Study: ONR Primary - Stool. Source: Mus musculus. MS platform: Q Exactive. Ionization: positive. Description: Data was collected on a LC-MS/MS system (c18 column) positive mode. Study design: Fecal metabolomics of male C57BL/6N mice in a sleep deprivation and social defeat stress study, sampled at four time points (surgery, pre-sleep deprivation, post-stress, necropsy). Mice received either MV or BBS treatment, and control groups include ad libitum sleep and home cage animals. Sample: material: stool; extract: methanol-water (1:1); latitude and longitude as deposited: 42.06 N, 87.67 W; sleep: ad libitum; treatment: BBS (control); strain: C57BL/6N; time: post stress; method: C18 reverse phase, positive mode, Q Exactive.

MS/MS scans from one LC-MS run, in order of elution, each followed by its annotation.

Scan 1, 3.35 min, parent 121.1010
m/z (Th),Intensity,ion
53.039,7,C4H5+ (loss of C5H8)
55.055,9,C4H7+ (loss of C5H6)
67.055,12,C5H7+ (loss of C4H6)
79.054,67,C6H7+ (loss of C3H6)
91.054,23,C7H7+ (loss of C2H6)
92.057,4,
93.070,100,C7H9+ (loss of C2H4)
94.073,4,
97.007,13,
103.054,7,
105.070,20,C8H9+ (loss of CH4)
116.966,3,
119.085,4,
121.101,62,C9H13+ (precursor)
Assignment: The ion is C9H13+.

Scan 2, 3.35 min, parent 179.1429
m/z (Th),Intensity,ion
56.960,3,
56.965,21,
67.055,4,C5H7+
79.055,4,C6H7+
81.070,19,C6H9+ (loss of C6H10O)
91.054,10,C7H7+ (loss of C5H12O)
93.070,10,C7H9+ (loss of C5H10O)
95.086,19,C7H11+ (loss of C5H8O)
97.065,7,C6H9O+ (loss of C6H10)
105.070,20,C8H9+ (loss of C4H10O)
119.049,19,
119.085,31,C9H11+ (loss of C3H8O)
133.101,18,C10H13+ (loss of C2H6O)
135.117,9,C10H15+ (loss of C2H4O)
137.096,6,C9H13O+ (loss of C3H6)
138.091,8,
155.975,6,
156.969,6,
161.132,50,C12H17+ (loss of H2O)
175.027,17,
179.143,100,C12H19O+ (precursor)
Assignment: The ion is C12H19O+.

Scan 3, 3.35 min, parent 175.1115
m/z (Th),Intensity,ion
55.018,3,C3H3O+
67.055,5,C5H7+
69.070,2,C5H9+
79.054,4,C6H7+ (loss of C6H8O)
81.070,4,C6H9+ (loss of C6H6O)
91.054,10,C7H7+ (loss of C5H8O)
93.070,2,C7H9+ (loss of C5H6O)
95.049,1,
97.065,3,C6H9O+ (loss of C6H6)
105.070,8,C8H9+ (loss of C4H6O)
107.049,1,
107.085,1,
109.065,3,C7H9O+ (loss of C5H6)
115.054,1,
119.085,13,C9H11+ (loss of C3H4O)
129.070,11,C10H9+ (loss of C2H6O)
130.073,1,
131.085,7,C10H11+ (loss of C2H4O)
133.065,2,C9H9O+ (loss of C3H6)
133.101,7,C10H13+ (loss of C2H2O)
142.078,3,
147.081,3,C10H11O+ (loss of C2H4)
147.117,12,C11H15+ (loss of CO)
148.120,1,
157.101,33,C12H13+ (loss of H2O)
158.105,3,
175.111,100,C12H15O+ (precursor)
Assignment: The ion is C12H15O+.

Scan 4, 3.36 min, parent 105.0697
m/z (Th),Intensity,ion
53.039,7,C4H5+ (loss of C4H4)
58.065,1,
79.054,27,C6H7+ (loss of C2H2)
95.049,3,
97.007,3,
103.054,16,
105.070,100,C8H9+ (precursor)
Assignment: The ion is C8H9+.

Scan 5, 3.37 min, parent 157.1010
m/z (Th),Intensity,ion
56.965,2,
74.938,2,
79.054,2,C6H7+ (loss of C6H6)
91.054,5,C7H7+ (loss of C5H6)
97.008,3,
106.992,2,
110.071,2,
115.054,4,C9H7+ (loss of C3H6)
115.964,3,
116.062,2,
125.003,4,
128.062,2,
129.070,45,C10H9+ (loss of C2H4)
130.073,2,
142.078,13,C11H10+•
157.101,100,C12H13+ (precursor)
Assignment: The ion is C12H13+.

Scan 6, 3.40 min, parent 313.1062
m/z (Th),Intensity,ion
107.049,3,
207.079,5,
211.075,5,C14H11O2+
221.096,12,C16H13O+ (loss of C2H4O4)
225.091,31,C15H13O2+ (loss of C3H4O3)
239.106,4,C16H15O2+ (loss of C2H2O3)
249.091,25,C17H13O2+ (loss of CH2O2 + H2O)
253.085,68,C16H13O3+ (loss of C2H4O2)
254.090,6,
267.101,46,C17H15O3+ (loss of CH2O2)
268.104,4,
271.096,5,C16H15O4+ (loss of C2H2O)
277.085,8,C18H13O3+ (loss of 2 H2O)
295.095,100,C18H15O4+ (loss of H2O)
296.099,10,
313.106,58,C18H17O5+ (precursor)
Assignment: C18H17O5+; most likely C18H16O5 as [M+H]+. No structure assigned.

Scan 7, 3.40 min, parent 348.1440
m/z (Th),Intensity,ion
137.045,3,
221.097,3,
225.091,3,
249.091,15,C17H13O2+ (loss of CH9NO4)
267.101,31,C17H15O3+ (loss of CH7NO3)
277.087,3,
295.096,100,C18H15O4+ (loss of 2 H2O + NH3)
296.098,12,
313.107,8,C18H17O5+ (loss of H2O + NH3)
Assignment: C18H22NO6+; most likely C18H18O6 as [M+NH4]+. No structure assigned.

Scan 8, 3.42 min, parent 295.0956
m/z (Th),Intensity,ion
107.049,3,C7H7O+
173.059,2,
207.080,3,C15H11O+ (loss of C3H4O3)
221.096,15,C16H13O+ (loss of C2H2O3)
222.100,1,
225.091,8,C15H13O2+ (loss of C3H2O2)
249.090,25,C17H13O2+ (loss of CH2O2)
250.094,2,
253.085,3,C16H13O3+ (loss of C2H2O)
267.101,50,C17H15O3+ (loss of CO)
268.104,4,
277.085,8,C18H13O3+ (loss of H2O)
295.096,100,C18H15O4+ (precursor)
Assignment: The ion is C18H15O4+.
